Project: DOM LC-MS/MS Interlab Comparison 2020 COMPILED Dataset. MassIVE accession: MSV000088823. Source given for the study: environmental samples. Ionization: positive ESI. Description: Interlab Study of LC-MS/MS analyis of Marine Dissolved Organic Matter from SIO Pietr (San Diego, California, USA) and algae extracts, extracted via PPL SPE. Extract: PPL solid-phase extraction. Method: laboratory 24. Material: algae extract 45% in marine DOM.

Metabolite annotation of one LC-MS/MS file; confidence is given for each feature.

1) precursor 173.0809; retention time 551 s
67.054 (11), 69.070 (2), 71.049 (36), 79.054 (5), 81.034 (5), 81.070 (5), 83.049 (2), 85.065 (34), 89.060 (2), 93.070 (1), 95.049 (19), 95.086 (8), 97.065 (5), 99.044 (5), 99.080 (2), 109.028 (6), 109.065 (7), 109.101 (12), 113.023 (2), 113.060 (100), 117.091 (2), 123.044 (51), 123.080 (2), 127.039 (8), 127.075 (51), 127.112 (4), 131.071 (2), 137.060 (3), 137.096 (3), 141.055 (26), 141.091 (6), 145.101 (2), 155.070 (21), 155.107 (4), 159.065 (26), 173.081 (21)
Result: The ion is C8H13O4+. Estimated probability 1.00.
Annotated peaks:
67.054 = C5H7+
71.049 = C4H7O+
79.054 = C6H7+
81.034 = C5H5O+
81.070 = C6H9+
85.065 = C5H9O+
95.049 = C6H7O+
95.086 = C7H11+
97.065 = C6H9O+
99.044 = C5H7O2+
109.028 = C6H5O2+
109.065 = C7H9O+
113.060 = C6H9O2+
123.044 = C7H7O2+
127.039 = C6H7O3+
127.075 = C7H11O2+
141.055 = C7H9O3+
155.070 = C8H11O3+
159.065 = C7H11O4+
173.081 = C8H13O4+ (precursor)

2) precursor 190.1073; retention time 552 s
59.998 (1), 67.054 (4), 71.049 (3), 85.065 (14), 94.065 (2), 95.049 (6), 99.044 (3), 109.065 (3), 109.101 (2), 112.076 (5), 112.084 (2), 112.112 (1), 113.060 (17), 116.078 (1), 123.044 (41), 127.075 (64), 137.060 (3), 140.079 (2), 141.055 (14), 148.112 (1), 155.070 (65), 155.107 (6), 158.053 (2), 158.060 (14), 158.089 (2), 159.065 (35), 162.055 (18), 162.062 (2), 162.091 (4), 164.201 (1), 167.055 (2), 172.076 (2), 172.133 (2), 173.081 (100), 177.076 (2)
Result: The ion is C8H16NO4+. Estimated probability 1.00.
Annotated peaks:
85.065 = C5H9O+
95.049 = C6H7O+
113.060 = C6H9O2+
123.044 = C7H7O2+
127.075 = C7H11O2+
141.055 = C7H9O3+
155.070 = C8H11O3+
159.065 = C7H11O4+
173.081 = C8H13O4+

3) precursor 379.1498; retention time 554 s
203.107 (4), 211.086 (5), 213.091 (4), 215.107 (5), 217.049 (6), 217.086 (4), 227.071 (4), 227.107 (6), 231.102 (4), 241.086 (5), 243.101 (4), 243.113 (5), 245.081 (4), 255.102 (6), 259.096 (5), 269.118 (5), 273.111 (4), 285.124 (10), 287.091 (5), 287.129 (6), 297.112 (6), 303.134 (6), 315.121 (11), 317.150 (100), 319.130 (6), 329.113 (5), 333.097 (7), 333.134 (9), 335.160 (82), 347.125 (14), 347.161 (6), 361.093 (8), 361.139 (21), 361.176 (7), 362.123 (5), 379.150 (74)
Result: Best formula C18H22N2O7 as [M+H]+; not identified further.
Annotated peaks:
203.107 = C13H15O2+
211.086 = C13H11N2O+
215.107 = C14H15O2+
217.049 = C12H9O4+
217.086 = C13H13O3+
227.071 = C14H11O3+
227.107 = C15H15O2+
231.102 = C14H15O3+
241.086 = C15H13O3+
243.101 = C15H15O3+
243.113 = C14H15N2O2+
245.081 = C14H13O4+
255.102 = C16H15O3+
259.096 = C15H15O4+
269.118 = C17H17O3+
273.111 = C16H17O4+
285.124 = C16H17N2O3+
287.091 = C16H15O5+
287.129 = C17H19O4+
303.134 = C16H19N2O4+
317.150 = C17H21N2O4+
329.113 = C17H17N2O5+
333.097 = C17H17O7+
335.160 = C17H23N2O5+
347.125 = C17H19N2O6+
361.139 = C18H21N2O6+
362.123 = C18H20NO7+
379.150 = C18H23N2O7+ (precursor)

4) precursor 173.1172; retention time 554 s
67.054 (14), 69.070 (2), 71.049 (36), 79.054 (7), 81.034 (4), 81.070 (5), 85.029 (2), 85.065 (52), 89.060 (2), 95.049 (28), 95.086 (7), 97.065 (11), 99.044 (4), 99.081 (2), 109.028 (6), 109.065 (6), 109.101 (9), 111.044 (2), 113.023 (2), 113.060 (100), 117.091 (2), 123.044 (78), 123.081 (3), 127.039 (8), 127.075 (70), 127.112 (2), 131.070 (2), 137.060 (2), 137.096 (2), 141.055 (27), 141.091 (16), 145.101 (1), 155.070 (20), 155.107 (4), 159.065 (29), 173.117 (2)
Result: C9H17O3+; most likely C9H16O3 as [M+H]+. No structure assigned. Estimated probability 0.93.
Annotated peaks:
67.054 = C5H7+
71.049 = C4H7O+
79.054 = C6H7+
81.070 = C6H9+
85.065 = C5H9O+
95.049 = C6H7O+
95.086 = C7H11+
97.065 = C6H9O+
99.044 = C5H7O2+
109.065 = C7H9O+
109.101 = C8H13+
113.060 = C6H9O2+
127.075 = C7H11O2+
141.091 = C8H13O2+
173.117 = C9H17O3+ (precursor)

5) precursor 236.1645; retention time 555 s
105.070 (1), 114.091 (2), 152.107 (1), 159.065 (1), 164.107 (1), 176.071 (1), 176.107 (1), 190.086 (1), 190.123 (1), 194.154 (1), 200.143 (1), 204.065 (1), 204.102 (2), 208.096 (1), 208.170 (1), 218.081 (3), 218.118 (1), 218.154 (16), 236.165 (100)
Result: The ion is C14H22NO2+. Estimated probability 1.00.
Annotated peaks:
105.070 = C8H9+
114.091 = C6H12NO+
152.107 = C9H14NO+
164.107 = C10H14NO+
176.107 = C11H14NO+
190.123 = C12H16NO+
208.170 = C13H22NO+
218.154 = C14H20NO+
236.165 = C14H22NO2+ (precursor)
